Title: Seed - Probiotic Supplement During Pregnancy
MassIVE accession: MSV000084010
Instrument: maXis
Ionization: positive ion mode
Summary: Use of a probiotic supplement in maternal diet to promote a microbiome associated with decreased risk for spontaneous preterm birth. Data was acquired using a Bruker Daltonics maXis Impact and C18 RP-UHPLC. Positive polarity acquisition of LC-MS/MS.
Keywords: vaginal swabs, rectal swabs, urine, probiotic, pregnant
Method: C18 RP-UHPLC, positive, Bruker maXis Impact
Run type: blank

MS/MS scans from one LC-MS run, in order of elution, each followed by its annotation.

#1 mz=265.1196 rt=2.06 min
1. '147.0783','649' <C5H11N2O3+ (*NC(CCC(N)=O)C(=O)O)>
2. '144.9953','304'
3. '136.0761','894' <C8H10NO+ (*NC(=O)Cc1ccccc1)>
4. '131.0556','745'
5. '130.0508','10000' <C5H8NO3+ (*C(CCC(N)=O)C(=O)O)>
6. '129.0658','336' <C5H9N2O2+>
7. '101.0717','539' <C4H9N2O+>
8. '98.9859','227'
9. '92.0582','211'
10. '91.0548','4321' <C7H7+ benzyl/tropylium>
11. '85.0485','227'
12. '84.0444','4404' <C4H6NO+>
13. '83.0601','267' <C4H7N2+>
-> [M+H]+, C13H16N2O4, NC(=O)CCC(NC(=O)Cc1ccccc1)C(=O)O, Phenylacetylglutamine [level 2]. Belongs to Organic acids and derivatives > Carboxylic acids and derivatives.

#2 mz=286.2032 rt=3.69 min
1. '286.2034','1548' <precursor>
2. '227.1274','1229' <C12H19O4+>
3. '144.1004','1022' <C7H14NO2+>
4. '129.0822','346'
5. '97.1007','232'
6. '85.0288','10000' <C4H5O2+>
7. '84.0804','238'
-> Level 3: CAR 8:1 | C15H27NO4 | [M+H]+.

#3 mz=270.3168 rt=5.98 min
1. '270.3161','10000' <precursor>
2. '187.2268','989'
3. '186.2235','4988' <C12H28N+>
4. '158.1938','429'
5. '102.1264','479' <C6H16N+>
-> The ion is C18H40N+. Likely class: Organonitrogen compounds.

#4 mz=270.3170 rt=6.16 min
1. '270.3170','10000' <precursor>
2. '187.2268','208'
3. '186.2227','3625' <C12H28N+>
4. '185.2100','90'
5. '184.2073','273' <C12H26N+>
6. '102.1277','270' <C6H16N+>
-> The ion is C18H40N+. Likely class: Organonitrogen compounds.

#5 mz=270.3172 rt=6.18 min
1. '270.3170','10000' <precursor>
2. '187.2270','274'
3. '186.2231','3337' <C12H28N+>
4. '184.2082','416' <C12H26N+>
5. '102.1285','275' <C6H16N+>
6. '100.1125','77'
7. '85.1010','93'
-> The ion is C18H40N+. Likely class: Organonitrogen compounds.

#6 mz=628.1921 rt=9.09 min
1. '445.1213','498' <C15H25O15+>
2. '431.0932','637'
3. '429.0888','750' <C14H21O15+>
4. '373.0955','946'
5. '372.1013','668'
6. '371.1030','1122'
7. '360.0399','1072' <C9H14NO14+>
8. '359.0300','763'
9. '358.0711','674'
10. '357.0672','2295' <C11H17O13+>
11. '356.0715','3662'
12. '355.0693','10000'
13. '343.0076','593'
14. '342.0210','618'
15. '341.0197','971' <C6H13O16+>
16. '300.0644','1488'
17. '299.0634','4338' <C9H15O11+>
18. '297.0821','776' <C10H17O10+>
19. '286.0091','693'
20. '285.0118','3513'
21. '282.0541','637'
22. '281.0537','2062'
23. '267.0057','1287'
24. '226.0426','674'
25. '225.0474','2321'
26. '224.0674','498'
27. '223.0665','4375'
28. '207.0299','1191' <C10H7O5+>
-> The ion is best explained as C27H34NO16+.

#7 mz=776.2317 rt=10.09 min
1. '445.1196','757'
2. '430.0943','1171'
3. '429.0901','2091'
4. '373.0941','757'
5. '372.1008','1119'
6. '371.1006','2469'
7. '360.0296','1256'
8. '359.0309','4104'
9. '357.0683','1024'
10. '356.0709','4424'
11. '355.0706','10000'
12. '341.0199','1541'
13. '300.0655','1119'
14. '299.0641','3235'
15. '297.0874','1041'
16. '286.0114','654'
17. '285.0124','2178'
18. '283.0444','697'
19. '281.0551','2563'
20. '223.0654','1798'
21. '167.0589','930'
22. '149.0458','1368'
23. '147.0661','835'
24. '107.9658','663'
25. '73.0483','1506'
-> No annotation.

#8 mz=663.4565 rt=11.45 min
1. '663.4557','1836' <precursor>
2. '608.3925','1836'
3. '607.3934','3772' <C38H56O4P+>
4. '607.3402','459'
5. '553.3193','733'
6. '552.3314','3308'
7. '551.3296','6001' <C34H48O4P+>
8. '496.2730','2712'
9. '495.2682','10000' <C30H40O4P+>
10. '440.2068','459'
11. '439.2082','2842' <C26H32O4P+>
12. '80.9479','483'
-> [M+H]+ of Tris(2,4-di-tert-butylphenyl)phosphate (C42H63O4P); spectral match. c1(C(C)(C)C)ccc(OP(=O)(Oc2ccc(C(C)(C)C)cc2C(C)(C)C)Oc2ccc(C(C)(C)C)cc2C(C)(C)C)c(C(C)(C)C)c1. Compound class: Organic acids and derivatives > Organic phosphoric acids and derivatives.

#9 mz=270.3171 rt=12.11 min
1. '270.3171','10000' <precursor>
2. '186.2230','3362' <C12H28N+>
3. '184.2100','695'
4. '102.1315','323'
-> The ion is C18H40N+. Likely class: Organonitrogen compounds.

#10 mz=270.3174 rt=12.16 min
1. '270.3172','10000' <precursor>
2. '254.2502','297'
3. '230.1452','166'
4. '187.2255','342'
5. '186.2231','3831' <C12H28N+>
6. '184.2064','141'
7. '167.0784','229'
8. '158.1905','135'
9. '102.1269','319' <C6H16N+>
10. '100.0770','223'
11. '85.1027','190' <C6H13+>
-> The ion is C18H40N+. Likely class: Organonitrogen compounds.
